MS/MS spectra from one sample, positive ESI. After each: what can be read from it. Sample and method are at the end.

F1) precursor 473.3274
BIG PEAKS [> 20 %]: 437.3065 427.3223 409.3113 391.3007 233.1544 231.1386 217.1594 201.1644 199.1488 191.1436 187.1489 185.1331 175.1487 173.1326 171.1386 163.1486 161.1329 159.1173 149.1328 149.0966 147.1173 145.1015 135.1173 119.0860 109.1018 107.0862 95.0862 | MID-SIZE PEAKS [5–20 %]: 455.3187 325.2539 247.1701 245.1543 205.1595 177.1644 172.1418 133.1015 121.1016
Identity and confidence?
Likely formula C29H44O5 ([M+H]+, ion C29H45O5+). Eluted at 15.0 min.
Assigned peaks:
95.0862 C7H11+
107.0862 C8H11+
109.1018 C8H13+
119.0860 C9H11+
121.1016 C9H13+
133.1015 C10H13+
135.1173 C10H15+
145.1015 C11H13+
147.1173 C11H15+
149.0966 C10H13O+
149.1328 C11H17+
159.1173 C12H15+
161.1329 C12H17+
163.1486 C12H19+
171.1386 C10H19O2+
173.1326 C13H17+
175.1487 C13H19+
177.1644 C13H21+
185.1331 C14H17+
187.1489 C14H19+
191.1436 C13H19O+
199.1488 C15H19+
201.1644 C15H21+
205.1595 C14H21O+
217.1594 C15H21O+
231.1386 C15H19O2+
233.1544 C15H21O2+
245.1543 C16H21O2+
247.1701 C16H23O2+
325.2539 C23H33O+ loss of C6H12O4
391.3007 C28H39O+ loss of CH6O4
409.3113 C28H41O2+ loss of CH2O2 + H2O
427.3223 C28H43O3+ loss of CH2O2
437.3065 C29H41O3+ loss of 2 H2O
455.3187 C29H43O4+ loss of H2O

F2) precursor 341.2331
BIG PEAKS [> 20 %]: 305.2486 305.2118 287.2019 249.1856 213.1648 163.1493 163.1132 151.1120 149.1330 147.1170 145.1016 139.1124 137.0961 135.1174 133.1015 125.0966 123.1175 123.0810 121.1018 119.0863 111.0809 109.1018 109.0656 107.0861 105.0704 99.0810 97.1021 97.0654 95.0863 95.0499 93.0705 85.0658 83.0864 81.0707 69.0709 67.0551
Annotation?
Ion formula C19H33O5+; adduct and structure open. Eluted at 15.2 min.
Assigned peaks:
67.0551 C5H7+
69.0709 C5H9+
81.0707 C6H9+
83.0864 C6H11+
85.0658 C5H9O+
93.0705 C7H9+
95.0499 C6H7O+
95.0863 C7H11+
97.0654 C6H9O+
97.1021 C7H13+
99.0810 C6H11O+
105.0704 C8H9+
107.0861 C8H11+
109.0656 C7H9O+
109.1018 C8H13+
111.0809 C7H11O+
119.0863 C9H11+
121.1018 C9H13+
123.0810 C8H11O+
123.1175 C9H15+
125.0966 C8H13O+
133.1015 C10H13+
135.1174 C10H15+
137.0961 C9H13O+
139.1124 C9H15O+
145.1016 C11H13+ loss of C8H20O5
147.1170 C11H15+ loss of C8H18O5
149.1330 C11H17+ loss of C8H16O5
151.1120 C10H15O+ loss of C9H18O4
163.1132 C11H15O+ loss of C8H18O4
163.1493 C12H19+ loss of C7H14O5
213.1648 C16H21+ loss of C3H12O5
249.1856 C16H25O2+ loss of C3H8O3
287.2019 C19H27O2+ loss of 3 H2O
305.2118 C19H29O3+ loss of 2 H2O

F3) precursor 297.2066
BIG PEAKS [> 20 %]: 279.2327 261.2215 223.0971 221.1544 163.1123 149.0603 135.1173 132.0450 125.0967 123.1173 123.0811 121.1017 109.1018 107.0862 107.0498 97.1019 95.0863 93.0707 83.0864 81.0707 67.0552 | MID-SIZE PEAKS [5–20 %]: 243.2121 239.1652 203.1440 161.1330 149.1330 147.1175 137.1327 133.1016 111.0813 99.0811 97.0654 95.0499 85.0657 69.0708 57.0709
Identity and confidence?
Best ion formula, uncertain: C17H29O4+. Eluted at 15.5 min.
Assigned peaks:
57.0709 C4H9+
67.0552 C5H7+
69.0708 C5H9+
81.0707 C6H9+
83.0864 C6H11+
85.0657 C5H9O+
93.0707 C7H9+
95.0499 C6H7O+
95.0863 C7H11+
97.0654 C6H9O+
97.1019 C7H13+
99.0811 C6H11O+ loss of C11H18O3
107.0498 C7H7O+ loss of C10H22O3
107.0862 C8H11+ loss of C9H18O4
109.1018 C8H13+ loss of C9H16O4
111.0813 C7H11O+ loss of C10H18O3
121.1017 C9H13+ loss of C8H16O4
123.0811 C8H11O+ loss of C9H18O3
123.1173 C9H15+ loss of C8H14O4
125.0967 C8H13O+ loss of C9H16O3
133.1016 C10H13+ loss of C7H16O4
135.1173 C10H15+ loss of C7H14O4
137.1327 C10H17+ loss of C7H12O4
147.1175 C11H15+ loss of C6H14O4
149.0603 C9H9O2+ loss of C8H20O2
149.1330 C11H17+ loss of C6H12O4
161.1330 C12H17+ loss of C5H12O4
163.1123 C11H15O+ loss of C6H14O3
203.1440 C14H19O+ loss of C3H10O3
221.1544 C14H21O2+ loss of C3H8O2
239.1652 C14H23O3+ loss of C3H6O

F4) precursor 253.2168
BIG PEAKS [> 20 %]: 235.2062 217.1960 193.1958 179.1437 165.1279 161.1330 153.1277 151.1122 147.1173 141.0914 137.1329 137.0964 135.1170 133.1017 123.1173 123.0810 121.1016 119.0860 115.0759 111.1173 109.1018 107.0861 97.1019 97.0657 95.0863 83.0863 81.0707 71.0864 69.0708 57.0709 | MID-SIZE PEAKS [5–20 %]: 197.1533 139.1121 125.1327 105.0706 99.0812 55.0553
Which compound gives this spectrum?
Level 3: related to the [M+H-H2O]+ ion of 16-hydroxypalmitic acid, O=C(O)CCCCCCCCCCCCCCCO, with -H2 (-2.0157 Da). That gives C16H29O2+. The scaffold is a hypothesis. Eluted at 15.3 min.
Assigned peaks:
55.0553 C4H7+ loss of C12H22O2
57.0709 C4H9+ loss of C12H20O2
69.0708 C5H9+ loss of C11H20O2
71.0864 C5H11+ loss of C11H18O2
81.0707 C6H9+ loss of C10H20O2
83.0863 C6H11+ loss of C10H18O2
95.0863 C7H11+ loss of C9H18O2
97.0657 C6H9O+ loss of C10H20O
97.1019 C7H13+ loss of C9H16O2
99.0812 C6H11O+ loss of C10H18O
105.0706 C8H9+ loss of C8H20O2
107.0861 C8H11+ loss of C8H18O2
109.1018 C8H13+ loss of C8H16O2
111.1173 C8H15+ loss of C8H14O2
115.0759 C6H11O2+ loss of C10H18
119.0860 C9H11+ loss of C7H18O2
121.1016 C9H13+ loss of C7H16O2
123.0810 C8H11O+ loss of C8H18O
123.1173 C9H15+ loss of C7H14O2
133.1017 C10H13+ loss of C6H16O2
135.1170 C10H15+ loss of C6H14O2
137.0964 C9H13O+ loss of C7H16O
137.1329 C10H17+ loss of C6H12O2
139.1121 C9H15O+ loss of C7H14O
141.0914 C8H13O2+ loss of C8H16
151.1122 C10H15O+ loss of C6H14O
153.1277 C10H17O+ loss of C6H12O
165.1279 C11H17O+ loss of C5H12O
179.1437 C12H19O+ loss of C4H10O
193.1958 C14H25+ loss of C2H4O2
217.1960 C16H25+ loss of 2 H2O
235.2062 C16H27O+ loss of H2O

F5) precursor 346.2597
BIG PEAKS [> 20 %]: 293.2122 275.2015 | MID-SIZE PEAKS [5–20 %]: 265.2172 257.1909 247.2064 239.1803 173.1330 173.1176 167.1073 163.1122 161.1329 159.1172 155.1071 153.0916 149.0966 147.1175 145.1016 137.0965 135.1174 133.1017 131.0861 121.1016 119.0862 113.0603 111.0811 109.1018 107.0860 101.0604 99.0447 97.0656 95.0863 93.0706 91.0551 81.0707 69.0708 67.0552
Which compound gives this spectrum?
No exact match. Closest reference: alprostadil, CCCCCC(O)C=CC1C(O)CC(=O)C1CCCCCCC(=O)O ([M+NH4]+ 372.2744), shifted by -26.0157 (-C2H2). Formula C18H32O5, [M+NH4]+. The link is tentative. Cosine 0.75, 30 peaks. Eluted at 14.7 min.
Assigned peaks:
67.0552 C5H7+
69.0708 C5H9+
81.0707 C6H9+
91.0551 C7H7+
93.0706 C7H9+
95.0863 C7H11+
107.0860 C8H11+
109.1018 C8H13+
111.0811 C7H11O+
119.0862 C9H11+
121.1016 C9H13+
131.0861 C10H11+
133.1017 C10H13+
135.1174 C10H15+
145.1016 C11H13+
147.1175 C11H15+ loss of C7H21NO5
159.1172 C12H15+ loss of C6H21NO5
163.1122 C11H15O+ loss of C7H21NO4
173.1330 C13H17+ loss of C5H19NO5
247.2064 C17H27O+ loss of CH9NO4
257.1909 C18H25O+ loss of H11NO4
265.2172 C17H29O2+ loss of CH7NO3
275.2015 C18H27O2+ loss of H9NO3
293.2122 C18H29O3+ loss of 2 H2O + NH3

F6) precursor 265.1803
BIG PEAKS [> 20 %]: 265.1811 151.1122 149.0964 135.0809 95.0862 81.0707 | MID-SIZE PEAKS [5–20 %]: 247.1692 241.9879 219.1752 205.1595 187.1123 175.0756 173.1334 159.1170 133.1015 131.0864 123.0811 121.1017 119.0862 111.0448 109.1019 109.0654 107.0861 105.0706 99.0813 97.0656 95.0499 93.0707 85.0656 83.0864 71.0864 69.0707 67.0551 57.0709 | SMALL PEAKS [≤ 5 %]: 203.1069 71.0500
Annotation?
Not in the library, but it fragments like FA 18:3;O offset by -30.0470 = -C2H6. That gives C16H24O3 ([M+H]+). The scaffold is a hypothesis. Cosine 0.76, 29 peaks. Eluted at 15.5 min.
Assigned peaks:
57.0709 C4H9+
67.0551 C5H7+ loss of C11H18O3
69.0707 C5H9+ loss of C11H16O3
71.0500 C4H7O+ loss of C12H18O2
71.0864 C5H11+ loss of C11H14O3
81.0707 C6H9+ loss of C10H16O3
83.0864 C6H11+ loss of C10H14O3
93.0707 C7H9+ loss of C9H16O3
95.0499 C6H7O+ loss of C10H18O2
95.0862 C7H11+ loss of C9H14O3
97.0656 C6H9O+ loss of C10H16O2
99.0813 C6H11O+ loss of C10H14O2
105.0706 C8H9+ loss of C8H16O3
107.0861 C8H11+ loss of C8H14O3
109.1019 C8H13+ loss of C8H12O3
119.0862 C9H11+ loss of C7H14O3
121.1017 C9H13+ loss of C7H12O3
123.0811 C8H11O+ loss of C8H14O2
131.0864 C10H11+ loss of C6H14O3
133.1015 C10H13+ loss of C6H12O3
135.0809 C9H11O+ loss of C7H14O2
149.0964 C10H13O+ loss of C6H12O2
151.1122 C10H15O+ loss of C6H10O2
159.1170 C12H15+ loss of C4H10O3
247.1692 C16H23O2+ loss of H2O
265.1811 C16H25O3+ precursor

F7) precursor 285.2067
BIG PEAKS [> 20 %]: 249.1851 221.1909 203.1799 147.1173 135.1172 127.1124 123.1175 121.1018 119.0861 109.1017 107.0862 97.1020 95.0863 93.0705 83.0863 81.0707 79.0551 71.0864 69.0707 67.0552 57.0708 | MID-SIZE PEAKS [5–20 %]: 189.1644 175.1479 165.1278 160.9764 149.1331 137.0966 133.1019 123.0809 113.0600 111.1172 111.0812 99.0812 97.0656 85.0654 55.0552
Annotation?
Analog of FA 14:1; mass difference +58.0055, +C2H2O2. Ion C16H29O4+, neutral C16H28O4. The link is tentative. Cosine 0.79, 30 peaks. Eluted at 15.8 min.
Assigned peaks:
55.0552 C4H7+
57.0708 C4H9+
67.0552 C5H7+
69.0707 C5H9+
71.0864 C5H11+
79.0551 C6H7+
81.0707 C6H9+
83.0863 C6H11+
85.0654 C5H9O+
93.0705 C7H9+ loss of C9H20O4
95.0863 C7H11+ loss of C9H18O4
97.0656 C6H9O+ loss of C10H20O3
97.1020 C7H13+ loss of C9H16O4
99.0812 C6H11O+ loss of C10H18O3
107.0862 C8H11+ loss of C8H18O4
109.1017 C8H13+ loss of C8H16O4
111.0812 C7H11O+ loss of C9H18O3
111.1172 C8H15+ loss of C8H14O4
113.0600 C6H9O2+ loss of C10H20O2
121.1018 C9H13+ loss of C7H16O4
123.1175 C9H15+ loss of C7H14O4
127.1124 C8H15O+ loss of C8H14O3
135.1172 C10H15+ loss of C6H14O4
149.1331 C11H17+ loss of C5H12O4
249.1851 C16H25O2+ loss of 2 H2O

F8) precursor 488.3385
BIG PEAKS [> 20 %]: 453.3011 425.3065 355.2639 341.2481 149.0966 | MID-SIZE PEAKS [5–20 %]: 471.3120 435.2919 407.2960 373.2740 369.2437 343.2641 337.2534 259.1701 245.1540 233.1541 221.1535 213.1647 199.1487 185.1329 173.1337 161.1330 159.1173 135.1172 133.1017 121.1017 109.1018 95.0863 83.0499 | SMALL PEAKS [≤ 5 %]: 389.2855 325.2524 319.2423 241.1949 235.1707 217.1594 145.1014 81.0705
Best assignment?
Ion formula C29H46NO5+; adduct and structure open. Eluted at 16.2 min.
Assigned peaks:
83.0499 C5H7O+
95.0863 C7H11+
109.1018 C8H13+
121.1017 C9H13+
133.1017 C10H13+
135.1172 C10H15+
149.0966 C10H13O+
159.1173 C12H15+
161.1330 C12H17+
173.1337 C13H17+
185.1329 C14H17+
199.1487 C15H19+
213.1647 C16H21+
233.1541 C15H21O2+
245.1540 C16H21O2+
259.1701 C17H23O2+
337.2534 C24H33O+ loss of C5H13NO4
341.2481 C23H33O2+ loss of C6H13NO3
343.2641 C23H35O2+ loss of C6H11NO3
355.2639 C24H35O2+ loss of C5H11NO3
369.2437 C24H33O3+ loss of C5H13NO2
373.2740 C24H37O3+ loss of C5H9NO2
407.2960 C28H39O2+ loss of CH7NO3
425.3065 C28H41O3+ loss of CH5NO2
435.2919 C29H39O3+ loss of 2 H2O + NH3
453.3011 C29H41O4+ loss of H2O + NH3
471.3120 C29H43O5+ loss of NH3

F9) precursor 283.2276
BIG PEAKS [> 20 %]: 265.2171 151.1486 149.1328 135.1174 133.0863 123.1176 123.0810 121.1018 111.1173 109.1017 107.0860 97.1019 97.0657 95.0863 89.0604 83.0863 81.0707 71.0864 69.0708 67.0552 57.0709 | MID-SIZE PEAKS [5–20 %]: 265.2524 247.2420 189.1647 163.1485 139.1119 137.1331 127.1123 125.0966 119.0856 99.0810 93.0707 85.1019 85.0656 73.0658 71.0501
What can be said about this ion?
Level 3: related to FA 16:1, with +CO (+27.9949 Da). So [M+H]+ of C17H30O3. The formula is firmer than the structure. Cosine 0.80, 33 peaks. Eluted at 16.0 min.
Assigned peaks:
57.0709 C4H9+
67.0552 C5H7+
69.0708 C5H9+
71.0501 C4H7O+
71.0864 C5H11+
73.0658 C4H9O+
81.0707 C6H9+
83.0863 C6H11+
85.0656 C5H9O+ loss of C12H22O2
85.1019 C6H13+ loss of C11H18O3
93.0707 C7H9+ loss of C10H22O3
95.0863 C7H11+ loss of C10H20O3
97.0657 C6H9O+ loss of C11H22O2
97.1019 C7H13+ loss of C10H18O3
99.0810 C6H11O+ loss of C11H20O2
107.0860 C8H11+ loss of C9H20O3
109.1017 C8H13+ loss of C9H18O3
111.1173 C8H15+ loss of C9H16O3
121.1018 C9H13+ loss of C8H18O3
123.0810 C8H11O+ loss of C9H20O2
123.1176 C9H15+ loss of C8H16O3
125.0966 C8H13O+ loss of C9H18O2
127.1123 C8H15O+ loss of C9H16O2
135.1174 C10H15+ loss of C7H16O3
137.1331 C10H17+ loss of C7H14O3
139.1119 C9H15O+ loss of C8H16O2
149.1328 C11H17+ loss of C6H14O3
151.1486 C11H19+ loss of C6H12O3
163.1485 C12H19+ loss of C5H12O3
265.2171 C17H29O2+ loss of H2O

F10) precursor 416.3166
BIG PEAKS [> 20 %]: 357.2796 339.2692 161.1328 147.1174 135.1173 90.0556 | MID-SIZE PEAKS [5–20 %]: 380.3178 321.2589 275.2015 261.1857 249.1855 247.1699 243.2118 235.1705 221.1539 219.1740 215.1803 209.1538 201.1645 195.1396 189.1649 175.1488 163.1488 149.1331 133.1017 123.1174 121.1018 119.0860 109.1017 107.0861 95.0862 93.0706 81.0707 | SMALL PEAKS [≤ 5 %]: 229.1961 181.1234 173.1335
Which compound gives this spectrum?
Ion formula C26H42NO3+; adduct and structure open. Likely class: Steroids and steroid derivatives. Eluted at 15.3 min.
Assigned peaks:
81.0707 C6H9+
90.0556 C3H8NO2+
93.0706 C7H9+
95.0862 C7H11+
107.0861 C8H11+
109.1017 C8H13+
119.0860 C9H11+
121.1018 C9H13+
123.1174 C9H15+
133.1017 C10H13+
135.1173 C10H15+
147.1174 C11H15+
149.1331 C11H17+
161.1328 C12H17+
163.1488 C12H19+
173.1335 C13H17+
175.1488 C13H19+
181.1234 C11H17O2+
189.1649 C14H21+
195.1396 C12H19O2+
201.1645 C15H21+
209.1538 C13H21O2+
215.1803 C16H23+
221.1539 C14H21O2+ loss of C12H21NO
229.1961 C17H25+ loss of C9H17NO3
235.1705 C15H23O2+ loss of C11H19NO
243.2118 C18H27+ loss of C8H15NO3
247.1699 C16H23O2+ loss of C10H19NO
249.1855 C16H25O2+ loss of C10H17NO
261.1857 C17H25O2+ loss of C9H17NO
275.2015 C18H27O2+ loss of C8H15NO
321.2589 C24H33+ loss of C2H9NO3
339.2692 C24H35O+ loss of C2H7NO2
357.2796 C24H37O2+ loss of C2H5NO

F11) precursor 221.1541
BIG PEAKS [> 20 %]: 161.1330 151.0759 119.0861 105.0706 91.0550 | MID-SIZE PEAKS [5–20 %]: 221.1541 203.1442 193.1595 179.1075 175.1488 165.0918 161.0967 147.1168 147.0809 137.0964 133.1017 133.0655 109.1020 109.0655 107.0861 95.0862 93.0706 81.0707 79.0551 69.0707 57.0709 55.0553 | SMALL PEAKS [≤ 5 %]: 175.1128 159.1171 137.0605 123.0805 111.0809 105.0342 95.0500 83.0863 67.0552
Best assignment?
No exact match. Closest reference: Dihydrojasmonic Acid, CCCCCC1C(=O)CCC1CC(=O)O ([M+H-H2O]+ 195.1380), shifted by +26.0157 (+C2H2). That gives C14H21O2+. Reads as C2H2 more (two carbons and a double bond). The formula is firmer than the structure. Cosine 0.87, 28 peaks. Eluted at 16.5 min.
Assigned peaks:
55.0553 C4H7+ loss of C10H14O2
57.0709 C4H9+ loss of C10H12O2
67.0552 C5H7+ loss of C9H14O2
69.0707 C5H9+ loss of C9H12O2
79.0551 C6H7+ loss of C8H14O2
81.0707 C6H9+ loss of C8H12O2
83.0863 C6H11+ loss of C8H10O2
91.0550 C7H7+ loss of C7H14O2
93.0706 C7H9+ loss of C7H12O2
95.0500 C6H7O+ loss of C8H14O
95.0862 C7H11+ loss of C7H10O2
105.0706 C8H9+ loss of C6H12O2
107.0861 C8H11+ loss of C6H10O2
109.0655 C7H9O+ loss of C7H12O
109.1020 C8H13+ loss of C6H8O2
111.0809 C7H11O+ loss of C7H10O
119.0861 C9H11+ loss of C5H10O2
123.0805 C8H11O+ loss of C6H10O
133.0655 C9H9O+ loss of C5H12O
133.1017 C10H13+ loss of C4H8O2
137.0964 C9H13O+ loss of C5H8O
147.0809 C10H11O+ loss of C4H10O
147.1168 C11H15+ loss of C3H6O2
151.0759 C9H11O2+ loss of C5H10
159.1171 C12H15+ loss of C2H6O2
161.0967 C11H13O+ loss of C3H8O
161.1330 C12H17+ loss of C2H4O2
165.0918 C10H13O2+ loss of C4H8
175.1488 C13H19+ loss of CH2O2
179.1075 C11H15O2+ loss of C3H6
203.1442 C14H19O+ loss of H2O
221.1541 C14H21O2+ precursor

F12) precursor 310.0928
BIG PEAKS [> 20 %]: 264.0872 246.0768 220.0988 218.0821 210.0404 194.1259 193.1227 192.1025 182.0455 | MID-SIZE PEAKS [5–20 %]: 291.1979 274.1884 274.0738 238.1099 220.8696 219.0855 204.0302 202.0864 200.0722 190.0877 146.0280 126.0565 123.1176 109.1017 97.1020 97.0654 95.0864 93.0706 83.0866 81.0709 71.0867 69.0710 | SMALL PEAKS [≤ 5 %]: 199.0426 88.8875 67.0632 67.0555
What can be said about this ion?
Likely formula C14H15NO7 ([M+H]+, ion C14H16NO7+). Eluted at 16.9 min.
Assigned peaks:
67.0555 C5H7+
69.0710 C5H9+
71.0867 C5H11+
81.0709 C6H9+
83.0866 C6H11+
93.0706 C7H9+
95.0864 C7H11+
97.0654 C6H9O+
109.1017 C8H13+
126.0565 C6H8NO2+ loss of C8H8O5
182.0455 C8H8NO4+ loss of C6H8O3
190.0877 C11H12NO2+ loss of C3H4O5
192.1025 C11H14NO2+ loss of C3H2O5
200.0722 C12H10NO2+ loss of C2H6O5
202.0864 C12H12NO2+ loss of C2H4O5
204.0302 C10H6NO4+ loss of C4H10O3
210.0404 C9H8NO5+ loss of C5H8O2
218.0821 C12H12NO3+ loss of C2H4O4
220.0988 C12H14NO3+ loss of C2H2O4
246.0768 C13H12NO4+ loss of CH2O2 + H2O
264.0872 C13H14NO5+ loss of CH2O2
274.0738 C14H12NO5+ loss of 2 H2O

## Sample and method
Organism or sample type: Mus musculus
MS platform: Q-Exactive
Preparation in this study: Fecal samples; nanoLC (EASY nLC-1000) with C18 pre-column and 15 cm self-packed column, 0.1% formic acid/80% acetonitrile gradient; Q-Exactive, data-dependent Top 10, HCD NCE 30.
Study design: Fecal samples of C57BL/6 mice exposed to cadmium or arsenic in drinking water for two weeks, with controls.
Time: 2 weeks exposure
Medium: drinking water
Method: nanoLC Q-Exactive positive DDA
Material: feces
Strain: C57BL/6
Data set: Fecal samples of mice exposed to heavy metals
